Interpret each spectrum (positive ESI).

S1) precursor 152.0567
tall: m/z 135.0302 [C5H3N4O+ (loss of NH3)]
medium: m/z 110.0356 [C4H4N3O+ (loss of CH2N2)],152.0564 [precursor]
short: m/z 93.0087 [C4HN2O+ (loss of CH5N3)],107.0347 [C4H3N4+ (loss of CH3NO)],128.0476,134.0466,136.0129,136.0331
-> Composition C5H6N5O+; not identified further. Confidence 1.00. Retention 21 s.

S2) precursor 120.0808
tall: m/z 91.0545 [C7H7+ (loss of CH3N)],103.0546 [C8H7+ (loss of NH3)]
medium: m/z 77.0393 [C6H5+ (loss of C2H5N)],104.0578,105.0438,118.0647,120.0801 [precursor]
short: m/z 80.0506,81.0339,92.0575,93.0695,95.0486,102.0470,106.0478
-> Composition C8H10N+; not identified further. Confidence 1.00. Retention 27 s.

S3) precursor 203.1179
tall: m/z 159.0680 [C10H9NO+•],174.0914 [C11H12NO+ (loss of CH3N)],186.0911 [C12H12NO+ (loss of NH3)]
medium: m/z 146.0605 [C9H8NO+ (loss of C3H7N)],160.0743,170.0610,171.0671 [C11H9NO+•],184.0757
short: m/z 115.0546 [C9H7+ (loss of C3H8N2O)],129.0688 [C10H9+ (loss of C2H6N2O)],130.0649 [C9H8N+ (loss of C3H7NO)],131.0735,133.0516,141.0699,143.0725,144.0570,146.0968,154.0656 [C11H8N+ (loss of CH7NO)],156.0806 [C11H10N+ (loss of CH5NO)],157.0880,158.0619,158.0959,168.0802 [C12H10N+ (loss of H2O + NH3)],172.0722,173.0829,175.0955,185.0832,187.0954
-> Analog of Tetrahydroharmine (COc1ccc2c3c([nH]c2c1)C(C)NCC3); mass difference -14.0157, -CH2. Ion C12H15N2O+, neutral C12H14N2O. Reads as one CH2 fewer (demethylated form or lower homolog). The formula is firmer than the structure. Retention 30 s.

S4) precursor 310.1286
tall: m/z 132.0803 [C9H10N+],163.0386 [C9H7O3+]
medium: m/z 112.0395 [C5H6NO2+],120.0804 [C8H10N+],130.0662,130.0846,135.0442 [C8H7O2+],145.0285 [C9H5O2+],160.0743,161.0701,162.0923,180.0892,246.1142,264.1222 [C14H18NO4+ (loss of CH2O2)],292.1189 [C15H18NO5+ (loss of H2O)]
short: m/z 84.0816 [C5H10N+],107.0494 [C7H7O+],113.0592 [C6H9O2+],117.0338 [C8H5O+],130.0509,131.0481 [C9H7O+],136.0496,144.0827,147.1124,156.0791,164.0425,226.0723,265.1307
-> Composition C15H20NO6+; not identified further. Confidence 1.00. Retention 31 s.

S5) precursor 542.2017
tall: m/z 234.0787 [C9H16NO4S+]
medium: m/z 130.0503 [C5H8NO3+],131.0538,148.0787 [C6H14NOS+],162.0218 [C5H8NO3S+],251.1054 [C9H19N2O4S+],305.1173 [C12H21N2O5S+],380.1475 [C14H26N3O7S+]
short: m/z 113.0429,116.0157 [C4H6NOS+],144.0126,145.0552,149.0810,159.0467,208.0590,216.0692 [C9H14NO3S+],235.0821,236.0722,238.0712 [C11H12NO5+],256.0815,306.1213,363.1211 [C14H23N2O7S+],381.1498,458.1625
-> Likely formula C20H35N3O12S ([M+H]+, ion C20H36N3O12S+). Likely class: Carboxylic acids and derivatives. Confidence 0.95. Retention 31 s.

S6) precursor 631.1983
tall: m/z 146.0596 [C9H8NO+],307.0923 [C14H15N2O6+],349.1041 [C16H17N2O7+]
medium: m/z 174.0539 [C10H8NO2+],188.0702 [C11H10NO2+],192.0645 [C10H10NO3+],216.0641,261.0875 [C13H13N2O4+],289.0821 [C14H13N2O5+],308.0938,350.1073
short: m/z 134.0429,189.0754,212.0717,276.0737,290.0882,303.0995,331.0919 [C16H15N2O6+],332.0980 [C13H18NO9+],404.1507,415.1160,451.1388,469.1586 [C24H25N2O8+]
-> Likely formula C26H34N2O16 ([M+H]+, ion C26H35N2O16+). Confidence 0.98. Retention 34 s.
Chance of each structure for C26H34N2O16 [M+H]+: O=C(O)CC(NC(=O)CC1C(=O)N(C2OC(CO)C(OC3OC(CO)C(O)C(O)C3O)C(O)C2O)c2ccccc21)C(=O)O 10%; O=C(O)CC(NC(=O)Cc1cn(C2OC(CO)C(O)C(O)C2OC2OC(CO)C(O)C(O)C2O)c2cccc(O)c12)C(=O)O (in silico) 3%; other 87%

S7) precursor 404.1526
tall: m/z 404.1527 [precursor]
medium: m/z 242.1001 [C9H17NNaO5+],287.1106 [C11H20NaO7+]
short: m/z 86.0975,87.0443 [C4H7O2+],243.0498,333.1118
-> Likely formula C15H27NO10 ([M+Na]+, ion C15H27NNaO10+). Confidence 0.91. Retention 40 s.
Chance of each structure for C15H27NO10 [M+Na]+: CC(C)(COC1OC(CO)C(O)C(O)C1O)C(O)C(=O)NCCC(=O)O 19%; other 81%

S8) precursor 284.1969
tall: m/z 81.0454 [C4H5N2+],124.0868 [C6H10N3+],125.0713 [C6H9N2O+],142.0970 [C6H12N3O+],248.1756 [C14H22N3O+ (loss of 2 H2O)],266.1857 [C14H24N3O2+ (loss of H2O)]
medium: m/z 95.0604 [C5H7N2+],107.0598 [C6H7N2+],284.1977 [precursor]
short: m/z 83.0601,105.0698 [C8H9+],126.0739,143.0993,249.1780,267.1900
-> Composition C14H26N3O3+; not identified further. Confidence 1.00. Retention 43 s.

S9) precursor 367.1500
tall: m/z 144.0802 [C10H10N+],146.0605 [C9H8NO+],188.0704 [C11H10NO2+]
medium: m/z 118.0652 [C8H8N+],130.0645 [C9H8N+],148.0614,156.0807 [C11H10N+],168.0799 [C12H10N+],170.0579 [C8H10O4+•],172.0629 [C10H8N2O+•],183.0922 [C12H11N2+],184.0776,224.1638,229.0983,230.0828 [C16H10N2+•],258.1106 [C12H18O6+•],303.1343 [C16H19N2O4+ (loss of CH2O2 + H2O)],332.1122 [C17H18NO6+ (loss of H2O + NH3)]
short: m/z 129.1369,131.0657,132.0812 [C9H10N+],182.0550,189.0761,203.0390,216.1223,218.0678,276.1203,331.1280
-> [M+H]+ of C17H22N2O7. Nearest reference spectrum 1-beta-D-Glucopyranosyl-L-tryptophan, NC(Cc1cn(C2OC(CO)C(O)C(O)C2O)c2ccccc12)C(=O)O; the fit is partial, so an isomer is as likely. Retention 48 s.

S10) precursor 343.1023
tall: m/z 163.0389 [C9H7O3+]
medium: m/z 135.0437 [C8H7O2+],145.0285 [C9H5O2+],181.0499 [C9H9O4+]
short: m/z 117.0338 [C8H5O+],147.0435 [C9H7O2+],164.0409
-> Composition C15H19O9+; not identified further. Likely class: Cinnamic acids and derivatives. Confidence 1.00. Retention 65 s.

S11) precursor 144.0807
tall: m/z 115.0544 [C9H7+ (loss of CH3N)],117.0589,144.0799 [precursor]
medium: m/z 91.0546 [C7H7+ (loss of C3H3N)],116.0592,128.0502 [C9H6N+ (loss of CH4)],142.0650
short: m/z 89.0388 [C7H5+ (loss of C3H5N)],90.0467,103.0540 [C8H7+ (loss of C2H3N)],118.0642,126.0469,127.0540 [C10H7+ (loss of NH3)],129.0567
-> Composition C10H10N+; not identified further. Likely class: Indoles and derivatives. Confidence 1.00. Retention 69 s.

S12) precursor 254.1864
tall: m/z 95.0607 [C5H7N2+],112.0872 [C5H10N3+]
medium: m/z 236.1757 [C13H22N3O+ (loss of H2O)]
short: m/z 83.0608 [C4H7N2+],96.0631,218.1664,254.1866 [precursor]
-> Likely formula C13H23N3O2 ([M+H]+, ion C13H24N3O2+). Likely class: Fatty Acyls. Confidence 0.96. Retention 69 s.
Chance of each structure for C13H23N3O2 [M+H]+: CCCCCC(O)CC(=O)NCCc1cnc[nH]1 (in silico) 14%; other 86%

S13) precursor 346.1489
tall: m/z 123.0446 [C7H7O2+]
medium: m/z 107.0499 [C7H7O+],145.0490 [C6H9O4+],147.0804 [C10H11O+],163.0391 [C9H7O3+],164.0414,165.0569 [C12H7N+•],207.1055
short: m/z 85.0284 [C4H5O2+],124.0480,127.0385 [C6H7O3+],135.0428,137.0611,145.0264,166.0564,183.0639
-> Likely formula C15H20O8 ([M+NH4]+, ion C15H24NO8+). Confidence 0.93. Retention 80 s.

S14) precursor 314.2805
tall: m/z 297.2543 [C17H33N2O2+ (loss of NH3)],314.2804 [precursor]
medium: m/z 84.0819,112.1120 [C7H14N+],129.1371,133.1011 [C10H13+],222.1832,240.1952 [C14H26NO2+ (loss of C3H10N2)],279.2419 [C17H31N2O+ (loss of H2O + NH3)],296.2695 [C17H34N3O+ (loss of H2O)]
short: m/z 72.0826,98.0600 [C5H8NO+],101.1078 [C5H13N2+],105.0700 [C8H9+],107.0860 [C8H11+],109.1010 [C8H13+],146.1668,151.1114 [C10H15O+],154.1210,180.1399,208.1635,210.0561,223.1941,226.1802 [C13H24NO2+ (loss of C4H12N2)],239.2091,251.2097,257.2204,298.2607
-> Likely formula C17H35N3O2 ([M+H]+, ion C17H36N3O2+). Confidence 0.94. Retention 106 s.

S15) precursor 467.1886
tall: m/z 467.1912 [precursor]
medium: m/z 287.1110 [C11H20NaO7+]
short: m/z 143.0338 [C6H7O4+],185.0412 [C6H10NaO5+],203.0513,289.1338,339.1194,365.0493,449.1777 [C21H30NaO9+ (loss of H2O)]
-> Likely formula C21H32O10 ([M+Na]+, ion C21H32NaO10+). Confidence 0.90. Retention 107 s.
Chance of each structure for C21H32O10 [M+Na]+: dihydrophaseic acid 4-O-glucoside, CC(C=CC1(O)C2(C)COC1(C)CC(OC1OC(CO)C(O)C(O)C1O)C2)=CC(=O)O 16%; other 84%

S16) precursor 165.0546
tall: m/z 91.0544 [C7H7+ (loss of C2H2O3)],119.0491 [C8H7O+ (loss of CH2O2)]
medium: m/z 147.0446 [C9H7O2+ (loss of H2O)]
short: m/z 89.0390 [C7H5+ (loss of C2H4O3)],92.0565,148.0502
-> Composition C9H9O3+; not identified further. Likely class: Cinnamic acids and derivatives. Confidence 1.00. Retention 112 s.

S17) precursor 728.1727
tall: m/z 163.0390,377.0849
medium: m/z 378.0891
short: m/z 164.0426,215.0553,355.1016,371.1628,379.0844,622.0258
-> No annotation. Retention 130 s.

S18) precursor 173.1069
tall: m/z 144.0812 [C10H10N+ (loss of CH3N)]
medium: m/z 143.0715,145.0825
short: m/z 103.0546,115.0528,128.0496
-> Composition C11H13N2+; not identified further. Likely class: Indoles and derivatives. Confidence 1.00. Retention 138 s.

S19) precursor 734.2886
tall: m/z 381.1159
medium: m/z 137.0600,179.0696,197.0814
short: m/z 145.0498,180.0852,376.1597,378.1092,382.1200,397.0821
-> Unassigned. Retention 143 s.

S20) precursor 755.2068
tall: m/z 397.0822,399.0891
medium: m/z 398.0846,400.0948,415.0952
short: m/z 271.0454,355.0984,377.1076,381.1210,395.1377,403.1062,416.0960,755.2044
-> No confident match or formula. Retention 145 s.

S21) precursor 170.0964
tall: m/z 154.0647 [C11H8N+ (loss of CH4)],155.0714,168.0809
medium: m/z 128.0612 [C10H8+•],130.0651 [C9H8N+ (loss of C3H4)],142.0747,143.0840,167.0725,170.0964 [precursor]
short: m/z 103.0541 [C8H7+ (loss of C4H5N)],115.0540 [C9H7+ (loss of C3H5N)],116.0537,117.0560,129.0657,131.0722,141.0696 [C11H9+ (loss of CH3N)],144.0798,152.0622,153.0673,156.0743
-> Composition C12H12N+; not identified further. Confidence 1.00. Retention 176 s.

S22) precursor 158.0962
tall: m/z 143.0728 [C10H9N+•]
medium: m/z 142.0655 [C10H8N+ (loss of CH4)],144.0757,158.0957 [precursor]
short: m/z 115.0546 [C9H7+ (loss of C2H5N)],116.0612,117.0571,130.0659 [C9H8N+ (loss of C2H4)],156.0800
-> Composition C11H12N+; not identified further. May be an in-source fragment. Confidence 1.00. Retention 176 s.

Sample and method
Source given for the study: food metagenome
MS platform: maXis
Study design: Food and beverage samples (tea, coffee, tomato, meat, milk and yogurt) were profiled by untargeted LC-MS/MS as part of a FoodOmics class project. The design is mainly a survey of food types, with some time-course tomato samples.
Time: Day 1
Extract: ethanol
Method: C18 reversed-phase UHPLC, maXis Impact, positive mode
Material: tomato
Project: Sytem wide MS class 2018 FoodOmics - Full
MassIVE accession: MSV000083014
